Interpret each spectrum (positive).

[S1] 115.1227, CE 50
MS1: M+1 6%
mass=72.0807, height=100 (C4H10N+ loss of C2H5N)
mass=55.0540, height=27 (C4H7+ loss of C2H8N2)
mass=70.0650, height=10 (C4H8N+ loss of C2H7N)
mass=115.1231, height=10 (C6H15N2+ precursor)
mass=44.0495, height=7 (C2H6N+ loss of C4H9N)
mass=106.1161, height=5
mass=67.0962, height=5
Interpretation: C6H15N2+; most likely C6H14N2 as [M+H]+. No structure assigned. Confidence 0.74. Eluted at 14.8 min.
Possible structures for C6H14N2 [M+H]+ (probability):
0.05 2,4,5-trimethylimidazolidine, CC1NC(C)C(C)N1
0.04 2-methyl-1,3-diazepane, CC1NCCCCN1
0.04 N'-ethenylbutane-1,4-diamine, C=CNCCCCN
0.03 2-(aziridin-1-yl)-2-methylpropan-1-amine, CC(C)(CN)N1CC1
0.84 other

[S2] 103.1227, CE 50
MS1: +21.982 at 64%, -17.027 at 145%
mass=86.0964, height=100 (C5H12N+ loss of NH3)
mass=58.0651, height=88 (C3H8N+ loss of C2H7N)
mass=66.9493, height=36
mass=48.9213, height=32
Interpretation: C5H15N2+; most likely C5H14N2 as [M+H]+. No structure assigned. Class: Organonitrogen compounds. Confidence 0.97. Eluted at 14.8 min.
Possible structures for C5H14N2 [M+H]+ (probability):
0.25 Dimethylaminopropylamine, CN(C)CCCN
0.04 Cadaverine, NCCCCCN
0.71 other

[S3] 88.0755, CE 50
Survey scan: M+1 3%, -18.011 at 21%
mass=88.0754, height=100 (C4H10NO+ precursor)
mass=70.0651, height=51 (C4H8N+ loss of H2O)
mass=43.0178, height=30 (C2H3O+ loss of C2H7N)
mass=43.0542, height=13 (C3H7+ loss of CH3NO)
mass=44.0492, height=12 (C2H6N+ loss of C2H4O)
mass=56.9294, height=10
Interpretation: Composition C4H10NO+; not identified further. Confidence 0.98. Eluted at 14.9 min.

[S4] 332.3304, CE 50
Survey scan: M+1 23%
mass=91.0541, height=100 (C7H7+)
mass=332.3307, height=75 (C23H42N+ precursor)
mass=58.0650, height=38 (C3H8N+)
mass=240.2682, height=25 (C16H34N+ loss of C7H8)
Interpretation: Composition C23H42N+; not identified further. Confidence 1.00. Eluted at 14.9 min.

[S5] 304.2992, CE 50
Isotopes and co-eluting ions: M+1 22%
mass=91.0541, height=100 (C7H7+)
mass=304.2997, height=51 (C21H38N+ precursor)
mass=58.0650, height=33 (C3H8N+)
mass=212.2372, height=25 (C14H30N+ loss of C7H8)
Interpretation: Composition C21H38N+; not identified further. Confidence 1.00. Eluted at 14.9 min.

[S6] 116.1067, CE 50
mass=70.0651, height=100 (C4H8N+ loss of C2H6O)
mass=72.0807, height=55 (C4H10N+ loss of C2H4O)
mass=116.1073, height=23 (C6H14NO+ precursor)
mass=98.0965, height=22 (C6H12N+ loss of H2O)
mass=43.0019, height=15
mass=50.0053, height=14
Interpretation: Composition C6H14NO+; not identified further. Confidence 1.00. Eluted at 14.9 min.

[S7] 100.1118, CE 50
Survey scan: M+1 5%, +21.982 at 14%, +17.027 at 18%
mass=100.1119, height=100 (C6H14N+ precursor)
mass=83.0857, height=12 (C6H11+ loss of NH3)
mass=55.0541, height=10 (C4H7+ loss of C2H7N)
Interpretation: Composition C6H14N+; not identified further. Confidence 1.00. Eluted at 14.9 min.

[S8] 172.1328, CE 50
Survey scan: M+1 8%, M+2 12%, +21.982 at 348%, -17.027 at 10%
mass=109.1013, height=100 (C8H13+ loss of CH5NO2)
mass=67.0541, height=93 (C5H7+ loss of C4H11NO2)
mass=55.0542, height=56 (C4H7+ loss of C5H11NO2)
mass=88.8953, height=50
mass=141.9708, height=48
mass=60.9026, height=41
Interpretation: Composition C9H18NO2+; not identified further. Confidence 1.00. Eluted at 14.9 min.

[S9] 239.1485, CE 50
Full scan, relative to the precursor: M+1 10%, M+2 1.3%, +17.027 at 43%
mass=89.0597, height=100 (C4H9O2+ loss of C6H14O4)
mass=189.7752, height=25
mass=74.0542, height=24
mass=110.1220, height=21
Interpretation: Composition C10H23O6+; not identified further. Confidence 0.94. Eluted at 14.9 min.
Possible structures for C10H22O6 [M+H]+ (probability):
0.30 pentaethylene glycol, OCCOCCOCCOCCOCCO
0.70 other

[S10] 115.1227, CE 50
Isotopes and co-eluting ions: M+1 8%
mass=72.0807, height=100 (C4H10N+ loss of C2H5N)
mass=55.0541, height=30 (C4H7+ loss of C2H8N2)
mass=44.0494, height=7 (C2H6N+ loss of C4H9N)
mass=115.1226, height=6 (C6H15N2+ precursor)
mass=87.0918, height=6 (C4H11N2+ loss of C2H4)
mass=70.0652, height=6 (C4H8N+ loss of C2H7N)
Interpretation: C6H15N2+; most likely C6H14N2 as [M+H]+. No structure assigned. Confidence 0.74. Eluted at 14.9 min.
Possible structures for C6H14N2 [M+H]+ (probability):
0.05 2,4,5-trimethylimidazolidine, CC1NC(C)C(C)N1
0.04 2-methyl-1,3-diazepane, CC1NCCCCN1
0.04 N'-ethenylbutane-1,4-diamine, C=CNCCCCN
0.03 2-(aziridin-1-yl)-2-methylpropan-1-amine, CC(C)(CN)N1CC1
0.84 other

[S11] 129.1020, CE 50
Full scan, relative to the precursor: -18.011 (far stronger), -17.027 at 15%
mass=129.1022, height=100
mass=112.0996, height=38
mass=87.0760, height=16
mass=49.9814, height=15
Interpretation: Composition C6H13N2O+; not identified further. Confidence 0.92. Eluted at 14.9 min.

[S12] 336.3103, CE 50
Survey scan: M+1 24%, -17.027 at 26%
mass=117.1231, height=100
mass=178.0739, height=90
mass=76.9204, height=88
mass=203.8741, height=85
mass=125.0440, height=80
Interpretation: No annotation. Eluted at 14.9 min.

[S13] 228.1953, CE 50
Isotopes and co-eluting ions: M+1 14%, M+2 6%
mass=95.0852, height=100 (C7H11+ loss of C6H15NO2)
mass=67.0545, height=93 (C5H7+ loss of C8H19NO2)
mass=55.0543, height=71 (C4H7+ loss of C9H19NO2)
mass=54.0457, height=69
Interpretation: Composition C13H26NO2+; not identified further. Confidence 0.99. Eluted at 14.9 min.

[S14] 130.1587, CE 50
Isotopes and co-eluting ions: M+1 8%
mass=130.1588, height=100 (C8H20N+ precursor)
mass=57.0698, height=45 (C4H9+ loss of C4H11N)
mass=74.0962, height=22 (C4H12N+ loss of C4H8)
mass=84.0805, height=9
mass=41.0384, height=8 (C3H5+ loss of C5H15N)
mass=120.9561, height=3
Interpretation: Composition C8H20N+; not identified further. Confidence 1.00. Eluted at 14.9 min.

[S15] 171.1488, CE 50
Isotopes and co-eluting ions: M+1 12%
mass=72.0444, height=100 (C3H6NO+ loss of C6H13N)
mass=46.0651, height=93 (C2H8N+ loss of C7H11NO)
mass=89.0708, height=80 (C3H9N2O+ loss of C6H10)
mass=83.0854, height=54 (C6H11+ loss of C3H8N2O)
mass=55.0542, height=51 (C4H7+ loss of C5H12N2O)
mass=171.1504, height=51 (C9H19N2O+ precursor)
mass=146.0019, height=22
mass=66.8980, height=20
Interpretation: [M+H]+ of C9H18N2O: 3-Cyclohexyl-1,1-dimethylurea, CN(C)C(=O)NC1CCCCC1. Confidence 0.92. Eluted at 14.9 min.
Possible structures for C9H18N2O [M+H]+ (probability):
0.92 3-Cyclohexyl-1,1-dimethylurea, CN(C)C(=O)NC1CCCCC1
0.08 other

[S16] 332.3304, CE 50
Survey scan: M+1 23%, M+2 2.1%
mass=91.0541, height=100 (C7H7+)
mass=332.3306, height=75 (C23H42N+ precursor)
mass=58.0650, height=37 (C3H8N+)
mass=240.2681, height=26 (C16H34N+ loss of C7H8)
Interpretation: Composition C23H42N+; not identified further. Confidence 1.00. Eluted at 15.0 min.

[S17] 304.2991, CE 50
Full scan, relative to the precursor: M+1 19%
mass=91.0541, height=100 (C7H7+)
mass=304.2995, height=47 (C21H38N+ precursor)
mass=58.0650, height=34 (C3H8N+)
mass=212.2368, height=19 (C14H30N+ loss of C7H8)
Interpretation: [M]+ of C21H38N: Benzododecinium, CCCCCCCCCCCC[N+](C)(C)Cc1ccccc1, or an isomer much like it. Confidence 0.97. Eluted at 15.0 min.
Possible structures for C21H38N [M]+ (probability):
0.97 Benzododecinium, CCCCCCCCCCCC[N+](C)(C)Cc1ccccc1
0.03 other

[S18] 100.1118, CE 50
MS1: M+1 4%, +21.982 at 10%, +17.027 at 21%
mass=100.1119, height=100 (C6H14N+ precursor)
mass=55.0542, height=15 (C4H7+ loss of C2H7N)
mass=83.0855, height=11 (C6H11+ loss of NH3)
Interpretation: Composition C6H14N+; not identified further. Confidence 1.00. Eluted at 15.0 min.

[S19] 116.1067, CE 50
mass=70.0652, height=100 (C4H8N+ loss of C2H6O)
mass=72.0807, height=42 (C4H10N+ loss of C2H4O)
mass=98.0963, height=25 (C6H12N+ loss of H2O)
mass=90.9674, height=14
Interpretation: Composition C6H14NO+; not identified further. Confidence 1.00. Eluted at 15.0 min.

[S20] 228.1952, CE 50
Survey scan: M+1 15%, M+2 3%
mass=95.0857, height=100 (C7H11+ loss of C6H15NO2)
mass=55.0542, height=57 (C4H7+ loss of C9H19NO2)
mass=173.1258, height=56
mass=81.0702, height=54 (C6H9+ loss of C7H17NO2)
mass=84.9320, height=54
mass=221.2347, height=51
Interpretation: Composition C13H26NO2+; not identified further. Confidence 0.99. Eluted at 15.0 min.
Possible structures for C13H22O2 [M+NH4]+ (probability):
0.27 Neryl propionate, CCC(=O)OCC=C(C)CCC=C(C)C
0.73 other

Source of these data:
Instrument: Thermo Orbitrap Exploris 240
Run type: blank
Dataset: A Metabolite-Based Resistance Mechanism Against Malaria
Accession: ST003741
